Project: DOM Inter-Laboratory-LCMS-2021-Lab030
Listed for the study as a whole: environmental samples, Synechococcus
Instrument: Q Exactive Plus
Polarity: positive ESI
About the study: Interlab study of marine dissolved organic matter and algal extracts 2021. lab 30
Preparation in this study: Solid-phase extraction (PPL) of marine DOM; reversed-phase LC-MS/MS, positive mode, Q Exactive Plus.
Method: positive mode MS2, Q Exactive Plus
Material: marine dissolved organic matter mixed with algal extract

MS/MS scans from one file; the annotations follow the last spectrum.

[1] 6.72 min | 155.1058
strong (>30%): 109.1006 [C8H13+ loss of CH2O2] 67.0540 [C5H7+ loss of C4H8O2]
medium (5-30%): 155.1056 [C9H15O2+ (precursor)] 137.0954 [C9H13O+ loss of H2O] 131.9736 113.9630 95.0850 [C7H11+ loss of C2H4O2] 81.0694 [C6H9+ loss of C3H6O2] 72.9367 69.0696 [C5H9+ loss of C4H6O2]
weak (<5%): 113.0954 110.1039 97.0643
[2] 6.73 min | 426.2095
strong (>30%): 409.1872 391.1732 [C21H27O7+ loss of H2O + NH3] 377.1598 373.1615 [C21H25O6+ loss of 2 H2O + NH3] 363.1781 [C20H27O6+ loss of CH5NO2] 359.1469 [C20H23O6+ loss of CH9NO2] 349.1637 349.1255 [C18H21O7+ loss of C3H11NO] 345.1680 [C20H25O5+ loss of CH7NO3] 331.1519 [C19H23O5+ loss of C2H9NO3] 317.1360 [C18H21O5+] 313.1411 [C19H21O4+] 299.1260 [C18H19O4+] 285.1463 [C18H21O3+] 271.1314 72.0197 59.0491 [C3H7O+]
medium (5-30%): 289.1418 [C17H21O4+]
[3] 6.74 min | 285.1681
strong (>30%): 253.1419 [C14H21O4+ loss of CH4O] 235.1315 [C14H19O3+ loss of CH6O2] 217.1210 [C14H17O2+ loss of CH8O3] 207.1368 [C13H19O2+ loss of C2H6O3] 189.1264 [C13H17O+ loss of C2H8O4] 147.1160 [C11H15+] 123.0797 [C8H11O+]
medium (5-30%): 235.0964 221.0797 203.0690 193.0852 175.1106 [C12H15O+] 175.0745 171.1160 [C13H15+] 151.0746 [C9H11O2+] 145.1004 [C11H13+] 105.0693 [C8H9+] 67.0540 [C5H7+]
[4] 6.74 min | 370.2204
strong (>30%): 335.1834 [C19H27O5+ loss of H2O + NH3]
medium (5-30%): 370.2237 [C19H32NO6+ (precursor)] 353.1943 [C19H29O6+ loss of NH3] 353.1565 335.1478 321.1315 307.1523 [C17H23O5+ loss of C2H9NO] 293.1365 [C16H21O5+ loss of C3H11NO] 275.1259 [C16H19O4+ loss of C3H13NO2] 261.1104 251.1262 [C14H19O4+] 233.1158 215.1059 205.1213 [C13H17O2+] 187.1108 [C13H15O+] 57.0699 [C4H9+]
weak (<5%): 317.1727 [C19H25O4+ loss of 2 H2O + NH3] 303.1209
[5] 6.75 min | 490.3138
strong (>30%): 490.3140 [C28H44NO6+ (precursor)] 472.3034 [C28H42NO5+ loss of H2O] 110.0958 [C7H12N+]
medium (5-30%): 416.3135 [C26H42NO3+ loss of C2H2O3]
weak (<5%): 462.3194 454.2923
[6] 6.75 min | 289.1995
strong (>30%): 239.1628 [C14H23O3+ loss of CH6O2] 221.1523 [C14H21O2+ loss of CH8O3] 193.1577 [C13H21O+ loss of C2H8O4]
medium (5-30%): 243.1371 229.1206 229.0842 175.1475 [C13H19+] 155.1057 [C9H15O2+] 137.0591 [C8H9O2+] 129.0538 [C6H9O3+] 119.0849 [C9H11+] 113.0954 [C7H13O+] 109.1007 [C8H13+] 99.0799 [C6H11O+] 95.0849 [C7H11+] 85.1007 [C6H13+] 81.0695 [C6H9+] 71.0852 [C5H11+]
[7] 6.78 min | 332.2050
strong (>30%): 283.1164 279.1577 [C16H23O4+ loss of 2 H2O + NH3] 265.1418 [C15H21O4+ loss of CH9NO2] 265.1064 255.1206 [C13H19O5+ loss of C3H11NO] 251.0899 247.1317 [C15H19O3+ loss of CH11NO3] 237.1101 [C13H17O4+ loss of C3H13NO2] 223.0953 219.1366 [C14H19O2+] 205.1217 [C13H17O2+] 205.0847 106.0857
medium (5-30%): 237.1471 [C14H21O3+ loss of C2H9NO3] 191.0692 177.0904 [C11H13O2+] 163.0741 [C10H11O2+] 149.0589 [C9H9O2+]
[8] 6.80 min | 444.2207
strong (>30%): 409.1886 395.1760 395.1220 377.1597 349.1631 [C19H25O6+ loss of C2H9NO3] 345.1304 [C19H21O6+ loss of C2H13NO3] 335.1479 [C18H23O6+] 117.0903 [C6H13O2+] 59.0491 [C3H7O+]
medium (5-30%): 363.1428 [C19H23O7+ loss of C2H11NO2] 359.1466 [C20H23O6+ loss of CH11NO3] 349.1248 335.1098 331.1526 [C19H23O5+] 317.1369 [C18H21O5+] 299.1264 [C18H19O4+] 289.1051 275.1263

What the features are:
1 (155.1058): Ion formula C9H15O2+; adduct and structure open. May be an in-source fragment of 6.
2 (426.2095): Likely formula C21H28O8 ([M+NH4]+, ion C21H32NO8+).
3 (285.1681): Ion formula C15H25O5+; adduct and structure open.
4 (370.2204): Likely formula C19H28O6 ([M+NH4]+, ion C19H32NO6+).
5 (490.3138): Ion formula C28H44NO6+; adduct and structure open.
6 (289.1995): Likely formula C15H28O5 ([M+H]+, ion C15H29O5+).
7 (332.2050): Ion formula C16H30NO6+; adduct and structure open.
8 (444.2207): Likely formula C21H30O9 ([M+NH4]+, ion C21H34NO9+).
